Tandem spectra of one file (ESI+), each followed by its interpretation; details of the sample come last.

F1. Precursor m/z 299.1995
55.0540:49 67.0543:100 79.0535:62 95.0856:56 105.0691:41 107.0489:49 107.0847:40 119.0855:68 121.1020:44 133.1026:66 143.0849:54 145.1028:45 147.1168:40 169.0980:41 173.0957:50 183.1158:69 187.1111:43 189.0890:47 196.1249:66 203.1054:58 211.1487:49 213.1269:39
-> Ion formula C20H27O2+; adduct and structure open. (p = 0.99). tR 463 s.
Peaks: 55.0540 C4H7+; 67.0543 C5H7+; 79.0535 C6H7+; 95.0856 C7H11+; 105.0691 C8H9+; 107.0489 C7H7O+; 107.0847 C8H11+; 119.0855 C9H11+; 121.1020 C9H13+; 143.0849 C11H11+; 147.1168 C11H15+; 173.0957 C12H13O+; 187.1111 C13H15O+; 196.1249 C15H16+•; 211.1487 C16H19+ loss of C4H8O2; 213.1269 C15H17O+ loss of C5H10O

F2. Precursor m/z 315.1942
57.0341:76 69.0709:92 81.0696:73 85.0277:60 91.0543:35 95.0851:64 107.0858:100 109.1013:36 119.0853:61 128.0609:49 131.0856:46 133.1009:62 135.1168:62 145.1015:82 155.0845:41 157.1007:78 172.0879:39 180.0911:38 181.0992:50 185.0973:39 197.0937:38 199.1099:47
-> Ion formula C20H27O3+; adduct and structure open. (p = 0.99). tR 464 s.
Peaks: 57.0341 C3H5O+; 69.0709 C5H9+; 81.0696 C6H9+; 85.0277 C4H5O2+; 91.0543 C7H7+; 95.0851 C7H11+; 107.0858 C8H11+; 109.1013 C8H13+; 119.0853 C9H11+; 131.0856 C10H11+; 133.1009 C10H13+; 135.1168 C10H15+; 145.1015 C11H13+; 157.1007 C12H13+; 172.0879 C12H12O+•

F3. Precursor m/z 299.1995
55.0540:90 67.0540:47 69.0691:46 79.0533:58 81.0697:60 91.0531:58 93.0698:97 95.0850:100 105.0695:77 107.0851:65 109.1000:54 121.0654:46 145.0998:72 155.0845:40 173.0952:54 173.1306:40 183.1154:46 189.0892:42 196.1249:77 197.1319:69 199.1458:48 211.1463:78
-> Ion formula C20H27O2+; adduct and structure open. (p = 0.99). tR 465 s.
Peaks: 55.0540 C4H7+; 67.0540 C5H7+; 69.0691 C5H9+; 79.0533 C6H7+; 81.0697 C6H9+; 93.0698 C7H9+; 95.0850 C7H11+; 105.0695 C8H9+; 107.0851 C8H11+; 121.0654 C8H9O+; 173.0952 C12H13O+; 196.1249 C15H16+•; 197.1319 C15H17+

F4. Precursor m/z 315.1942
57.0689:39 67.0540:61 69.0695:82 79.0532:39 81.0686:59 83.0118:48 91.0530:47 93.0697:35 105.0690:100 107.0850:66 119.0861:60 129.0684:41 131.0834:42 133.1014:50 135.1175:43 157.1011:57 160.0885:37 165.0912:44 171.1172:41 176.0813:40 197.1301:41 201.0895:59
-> Ion formula C20H27O3+; adduct and structure open. (p = 0.99). tR 465 s.
Peaks: 67.0540 C5H7+; 69.0695 C5H9+; 93.0697 C7H9+; 105.0690 C8H9+; 107.0850 C8H11+; 119.0861 C9H11+; 133.1014 C10H13+; 135.1175 C10H15+; 157.1011 C12H13+; 160.0885 C11H12O+•; 165.0912 C10H13O2+; 171.1172 C13H15+

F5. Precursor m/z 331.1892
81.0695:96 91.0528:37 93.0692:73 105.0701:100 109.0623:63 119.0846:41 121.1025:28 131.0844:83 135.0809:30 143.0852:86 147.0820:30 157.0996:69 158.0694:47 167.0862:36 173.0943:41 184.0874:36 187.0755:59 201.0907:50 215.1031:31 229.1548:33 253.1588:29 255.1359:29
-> Ion formula C20H27O4+; adduct and structure open. (p = 1.00). tR 466 s.
Peaks: 81.0695 C6H9+; 93.0692 C7H9+; 105.0701 C8H9+; 135.0809 C9H11O+; 143.0852 C11H11+; 167.0862 C13H11+; 184.0874 C13H12O+•; 187.0755 C12H11O2+; 201.0907 C13H13O2+; 253.1588 C18H21O+ loss of C2H6O3

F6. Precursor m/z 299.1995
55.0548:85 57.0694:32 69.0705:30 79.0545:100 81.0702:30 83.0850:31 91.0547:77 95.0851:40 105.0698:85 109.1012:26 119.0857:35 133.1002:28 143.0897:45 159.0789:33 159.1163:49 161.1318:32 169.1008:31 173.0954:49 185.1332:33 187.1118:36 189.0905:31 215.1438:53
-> Ion formula C20H27O2+; adduct and structure open. (p = 0.99). tR 469 s.
Peaks: 55.0548 C4H7+; 57.0694 C4H9+; 69.0705 C5H9+; 79.0545 C6H7+; 81.0702 C6H9+; 83.0850 C6H11+; 91.0547 C7H7+; 95.0851 C7H11+; 105.0698 C8H9+; 109.1012 C8H13+; 119.0857 C9H11+; 159.1163 C12H15+; 161.1318 C12H17+; 169.1008 C13H13+; 173.0954 C12H13O+; 185.1332 C14H17+; 187.1118 C13H15O+; 189.0905 C12H13O2+; 215.1438 C15H19O+ loss of C5H8O

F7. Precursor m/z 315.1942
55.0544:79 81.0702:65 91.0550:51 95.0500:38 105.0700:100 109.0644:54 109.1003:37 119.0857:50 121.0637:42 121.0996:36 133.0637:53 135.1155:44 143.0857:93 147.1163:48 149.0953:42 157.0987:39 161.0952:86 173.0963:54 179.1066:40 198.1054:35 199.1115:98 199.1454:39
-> Ion formula C20H27O3+; adduct and structure open. (p = 0.99). tR 470 s.
Peaks: 55.0544 C4H7+; 81.0702 C6H9+; 91.0550 C7H7+; 95.0500 C6H7O+; 105.0700 C8H9+; 109.0644 C7H9O+; 109.1003 C8H13+; 119.0857 C9H11+; 143.0857 C11H11+; 147.1163 C11H15+; 149.0953 C10H13O+; 161.0952 C11H13O+; 173.0963 C12H13O+; 179.1066 C11H15O2+; 199.1115 C14H15O+

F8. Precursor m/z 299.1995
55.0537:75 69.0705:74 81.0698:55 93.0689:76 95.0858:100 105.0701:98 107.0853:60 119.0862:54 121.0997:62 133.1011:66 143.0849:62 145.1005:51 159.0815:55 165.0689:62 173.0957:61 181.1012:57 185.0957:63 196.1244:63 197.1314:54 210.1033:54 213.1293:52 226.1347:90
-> Ion formula C20H27O2+; adduct and structure open. (p = 1.00). tR 470 s.
Peaks: 55.0537 C4H7+; 69.0705 C5H9+; 81.0698 C6H9+; 93.0689 C7H9+; 95.0858 C7H11+; 105.0701 C8H9+; 107.0853 C8H11+; 119.0862 C9H11+; 133.1011 C10H13+; 143.0849 C11H11+; 145.1005 C11H13+; 159.0815 C11H11O+; 173.0957 C12H13O+; 181.1012 C14H13+; 185.0957 C13H13O+; 196.1244 C15H16+•; 210.1033 C15H14O+•; 226.1347 C16H18O+•
Ranked candidates for C20H26O2 [M+H]+: Norethindrone, C#CC1(O)CCC2C3CCC4=CC(=O)CCC4C3CCC21C, p=0.12; not listed, p=0.88

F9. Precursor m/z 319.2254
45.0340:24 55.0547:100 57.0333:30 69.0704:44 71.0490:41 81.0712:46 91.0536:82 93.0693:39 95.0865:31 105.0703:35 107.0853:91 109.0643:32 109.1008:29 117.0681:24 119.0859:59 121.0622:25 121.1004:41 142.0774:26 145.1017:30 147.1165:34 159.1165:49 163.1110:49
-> Ion C20H31O3+, likely [M+H]+ of C20H30O3; structure open. (p = 0.83). tR 471 s.
Peaks: 45.0340 C2H5O+; 55.0547 C4H7+; 57.0333 C3H5O+; 69.0704 C5H9+; 71.0490 C4H7O+; 91.0536 C7H7+; 93.0693 C7H9+; 95.0865 C7H11+; 105.0703 C8H9+; 107.0853 C8H11+; 109.0643 C7H9O+; 109.1008 C8H13+; 119.0859 C9H11+; 121.1004 C9H13+; 142.0774 C11H10+•; 145.1017 C11H13+; 147.1165 C11H15+; 159.1165 C12H15+; 163.1110 C11H15O+

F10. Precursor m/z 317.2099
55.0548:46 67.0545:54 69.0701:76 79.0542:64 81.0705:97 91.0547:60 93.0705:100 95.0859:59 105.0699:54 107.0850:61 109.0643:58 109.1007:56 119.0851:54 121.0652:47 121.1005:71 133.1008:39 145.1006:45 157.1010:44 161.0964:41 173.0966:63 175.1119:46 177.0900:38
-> Ion C20H29O3+, likely [M+H]+ of C20H28O3; structure open. (p = 0.92). tR 471 s.
Peaks: 55.0548 C4H7+; 67.0545 C5H7+; 69.0701 C5H9+; 79.0542 C6H7+; 81.0705 C6H9+; 91.0547 C7H7+; 93.0705 C7H9+; 95.0859 C7H11+; 105.0699 C8H9+; 107.0850 C8H11+; 109.0643 C7H9O+; 109.1007 C8H13+; 119.0851 C9H11+; 121.0652 C8H9O+; 121.1005 C9H13+; 133.1008 C10H13+; 145.1006 C11H13+; 157.1010 C12H13+; 161.0964 C11H13O+; 173.0966 C12H13O+; 175.1119 C12H15O+
Ranked candidates for C20H28O3 [M+H]+: C=CC1(C)CC2CCC3C(C)(C(=O)O)CCCC3(C)C2=CC1=O, p=0.06; CC1=C2CC(C)(C)CCC(=O)C(C)CC3=CC(C)CC3(O2)C1=O, p=0.06; C=C(C)C1C(C)C(=O)C(O)=C2C(C)CCC3C(C)CC1C23C=O, p=0.05; not listed, p=0.83

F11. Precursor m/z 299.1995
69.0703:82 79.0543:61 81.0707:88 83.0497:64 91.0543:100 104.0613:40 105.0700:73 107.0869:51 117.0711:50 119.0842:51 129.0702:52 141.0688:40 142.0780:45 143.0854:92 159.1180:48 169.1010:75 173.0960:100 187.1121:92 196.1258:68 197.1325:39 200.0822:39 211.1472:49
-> Ion formula C20H27O2+; adduct and structure open. (p = 0.99). tR 471 s.
Peaks: 69.0703 C5H9+; 79.0543 C6H7+; 81.0707 C6H9+; 83.0497 C5H7O+; 91.0543 C7H7+; 104.0613 C8H8+•; 105.0700 C8H9+; 129.0702 C10H9+; 142.0780 C11H10+•; 143.0854 C11H11+; 169.1010 C13H13+; 173.0960 C12H13O+; 187.1121 C13H15O+; 197.1325 C15H17+

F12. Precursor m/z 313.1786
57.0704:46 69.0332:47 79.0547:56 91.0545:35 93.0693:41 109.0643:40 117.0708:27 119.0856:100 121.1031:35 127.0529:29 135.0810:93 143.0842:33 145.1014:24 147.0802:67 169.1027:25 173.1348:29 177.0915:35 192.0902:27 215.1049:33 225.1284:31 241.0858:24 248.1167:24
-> Ion formula C20H25O3+; adduct and structure open. (p = 0.99). tR 472 s.
Peaks: 57.0704 C4H9+; 69.0332 C4H5O+; 79.0547 C6H7+; 91.0545 C7H7+; 93.0693 C7H9+; 109.0643 C7H9O+; 117.0708 C9H9+; 119.0856 C9H11+; 135.0810 C9H11O+; 145.1014 C11H13+; 147.0802 C10H11O+; 177.0915 C11H13O2+; 225.1284 C16H17O+ loss of C4H8O2; 241.0858 C15H13O3+ loss of C5H12

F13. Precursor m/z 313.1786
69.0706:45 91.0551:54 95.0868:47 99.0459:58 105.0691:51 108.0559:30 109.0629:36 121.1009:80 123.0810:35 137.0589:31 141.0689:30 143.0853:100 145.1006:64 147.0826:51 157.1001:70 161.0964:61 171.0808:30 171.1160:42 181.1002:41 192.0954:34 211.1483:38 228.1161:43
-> Ion formula C20H25O3+; adduct and structure open. (p = 0.98). tR 473 s.
Peaks: 69.0706 C5H9+; 91.0551 C7H7+; 105.0691 C8H9+; 121.1009 C9H13+; 123.0810 C8H11O+; 137.0589 C8H9O2+; 143.0853 C11H11+; 145.1006 C11H13+; 161.0964 C11H13O+; 171.0808 C12H11O+; 171.1160 C13H15+; 211.1483 C16H19+

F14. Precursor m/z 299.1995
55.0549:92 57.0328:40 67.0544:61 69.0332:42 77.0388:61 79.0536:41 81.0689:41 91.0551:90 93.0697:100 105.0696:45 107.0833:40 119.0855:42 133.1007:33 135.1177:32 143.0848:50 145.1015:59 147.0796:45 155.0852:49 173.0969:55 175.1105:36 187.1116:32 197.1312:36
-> Ion formula C20H27O2+; adduct and structure open. (p = 0.96). tR 474 s.
Peaks: 55.0549 C4H7+; 57.0328 C3H5O+; 67.0544 C5H7+; 69.0332 C4H5O+; 77.0388 C6H5+; 79.0536 C6H7+; 91.0551 C7H7+; 93.0697 C7H9+; 105.0696 C8H9+; 119.0855 C9H11+; 133.1007 C10H13+; 135.1177 C10H15+; 143.0848 C11H11+; 145.1015 C11H13+; 147.0796 C10H11O+; 155.0852 C12H11+; 173.0969 C12H13O+; 187.1116 C13H15O+

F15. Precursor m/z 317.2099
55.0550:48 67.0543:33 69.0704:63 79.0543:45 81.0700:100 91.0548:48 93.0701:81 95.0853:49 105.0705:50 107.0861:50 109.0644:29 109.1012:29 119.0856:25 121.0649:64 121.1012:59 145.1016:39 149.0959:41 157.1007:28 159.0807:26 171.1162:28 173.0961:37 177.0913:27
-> Ion C20H29O3+, likely [M+H]+ of C20H28O3; structure open. (p = 0.83). tR 474 s.
Peaks: 55.0550 C4H7+; 67.0543 C5H7+; 69.0704 C5H9+; 79.0543 C6H7+; 81.0700 C6H9+; 91.0548 C7H7+; 93.0701 C7H9+; 95.0853 C7H11+; 105.0705 C8H9+; 107.0861 C8H11+; 109.0644 C7H9O+; 109.1012 C8H13+; 119.0856 C9H11+; 121.0649 C8H9O+; 121.1012 C9H13+; 145.1016 C11H13+; 149.0959 C10H13O+; 157.1007 C12H13+; 159.0807 C11H11O+; 171.1162 C13H15+; 173.0961 C12H13O+; 177.0913 C11H13O2+
Ranked candidates for C20H28O3 [M+H]+: CC(C)c1ccc2c(c1)C(O)CC1C(C)(C(=O)O)CCCC21C, p=0.08; C=CC1(C)CC2CCC3C(C)(C(=O)O)CCCC3(C)C2=CC1=O, p=0.06; not listed, p=0.86

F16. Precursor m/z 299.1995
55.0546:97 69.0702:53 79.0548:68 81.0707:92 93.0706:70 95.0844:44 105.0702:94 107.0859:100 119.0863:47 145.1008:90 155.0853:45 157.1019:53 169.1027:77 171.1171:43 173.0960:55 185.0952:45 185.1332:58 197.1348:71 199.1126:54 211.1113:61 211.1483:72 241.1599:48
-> Ion formula C20H27O2+; adduct and structure open. (p = 1.00). tR 475 s.
Peaks: 55.0546 C4H7+; 69.0702 C5H9+; 79.0548 C6H7+; 81.0707 C6H9+; 93.0706 C7H9+; 105.0702 C8H9+; 107.0859 C8H11+; 119.0863 C9H11+; 145.1008 C11H13+; 155.0853 C12H11+; 157.1019 C12H13+; 171.1171 C13H15+; 173.0960 C12H13O+; 185.0952 C13H13O+; 185.1332 C14H17+; 199.1126 C14H15O+; 211.1113 C15H15O+ loss of C5H12O; 211.1483 C16H19+ loss of C4H8O2

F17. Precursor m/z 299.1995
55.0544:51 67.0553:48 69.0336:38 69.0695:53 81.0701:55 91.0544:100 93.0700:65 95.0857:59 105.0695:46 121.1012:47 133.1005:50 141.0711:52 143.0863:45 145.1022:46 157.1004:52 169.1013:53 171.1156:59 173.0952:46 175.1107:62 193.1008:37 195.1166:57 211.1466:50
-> Ion formula C20H27O2+; adduct and structure open. (p = 1.00). tR 478 s.
Peaks: 55.0544 C4H7+; 69.0336 C4H5O+; 69.0695 C5H9+; 81.0701 C6H9+; 91.0544 C7H7+; 93.0700 C7H9+; 95.0857 C7H11+; 105.0695 C8H9+; 121.1012 C9H13+; 133.1005 C10H13+; 143.0863 C11H11+; 157.1004 C12H13+; 169.1013 C13H13+; 195.1166 C15H15+

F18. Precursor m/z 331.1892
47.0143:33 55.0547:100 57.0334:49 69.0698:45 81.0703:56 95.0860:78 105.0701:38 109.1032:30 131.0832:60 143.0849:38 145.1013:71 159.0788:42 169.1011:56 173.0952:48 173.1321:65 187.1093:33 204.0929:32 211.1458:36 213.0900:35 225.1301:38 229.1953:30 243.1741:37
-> Ion formula C20H27O4+; adduct and structure open. (p = 0.97). tR 478 s.
Peaks: 55.0547 C4H7+; 57.0334 C3H5O+; 69.0698 C5H9+; 81.0703 C6H9+; 95.0860 C7H11+; 105.0701 C8H9+; 143.0849 C11H11+; 145.1013 C11H13+; 169.1011 C13H13+; 173.0952 C12H13O+; 173.1321 C13H17+; 229.1953 C17H25+; 243.1741 C17H23O+ loss of C3H4O3

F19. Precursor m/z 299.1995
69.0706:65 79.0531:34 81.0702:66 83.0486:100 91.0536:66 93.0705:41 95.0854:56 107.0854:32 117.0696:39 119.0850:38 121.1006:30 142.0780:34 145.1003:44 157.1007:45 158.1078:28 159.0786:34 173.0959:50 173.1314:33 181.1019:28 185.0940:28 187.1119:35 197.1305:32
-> Ion formula C20H27O2+; adduct and structure open. (p = 1.00). tR 479 s.
Peaks: 69.0706 C5H9+; 81.0702 C6H9+; 83.0486 C5H7O+; 91.0536 C7H7+; 93.0705 C7H9+; 95.0854 C7H11+; 107.0854 C8H11+; 117.0696 C9H9+; 119.0850 C9H11+; 121.1006 C9H13+; 142.0780 C11H10+•; 145.1003 C11H13+; 157.1007 C12H13+; 173.0959 C12H13O+; 181.1019 C14H13+; 187.1119 C13H15O+
Ranked candidates for C20H26O2 [M+H]+: Norethindrone, C#CC1(O)CCC2C3CCC4=CC(=O)CCC4C3CCC21C, p=0.16; CC(C=CC=C(C)C=CC1=C(C)C(=O)CC(C)(C)C1)=CC=O, p=0.06; not listed, p=0.78

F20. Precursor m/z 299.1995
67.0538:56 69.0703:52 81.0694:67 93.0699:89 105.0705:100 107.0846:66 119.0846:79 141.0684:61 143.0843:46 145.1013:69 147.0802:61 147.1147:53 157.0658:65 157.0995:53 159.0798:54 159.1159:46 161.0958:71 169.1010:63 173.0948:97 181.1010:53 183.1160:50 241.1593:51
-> Ion formula C20H27O2+; adduct and structure open. (p = 1.00). tR 480 s.
Peaks: 67.0538 C5H7+; 69.0703 C5H9+; 81.0694 C6H9+; 93.0699 C7H9+; 105.0705 C8H9+; 107.0846 C8H11+; 119.0846 C9H11+; 145.1013 C11H13+; 147.0802 C10H11O+; 157.0658 C11H9O+; 159.0798 C11H11O+; 159.1159 C12H15+; 161.0958 C11H13O+; 169.1010 C13H13+; 181.1010 C14H13+; 183.1160 C14H15+; 241.1593 C17H21O+ loss of C3H6O

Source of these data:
Organism: Sandwithia guyanensis
MS platform: 6520 Quadrupole Time-of-Flight LC/MS
Preparation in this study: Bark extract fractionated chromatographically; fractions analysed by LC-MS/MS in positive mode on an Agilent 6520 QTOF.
Study design: Untargeted LC-MS/MS profiling of a Sandwithia guyanensis bark extract and its chromatographic fractions. The runs are fractions of one extract, so no group comparison is designed.
Material: bark
Fraction: F13
Project: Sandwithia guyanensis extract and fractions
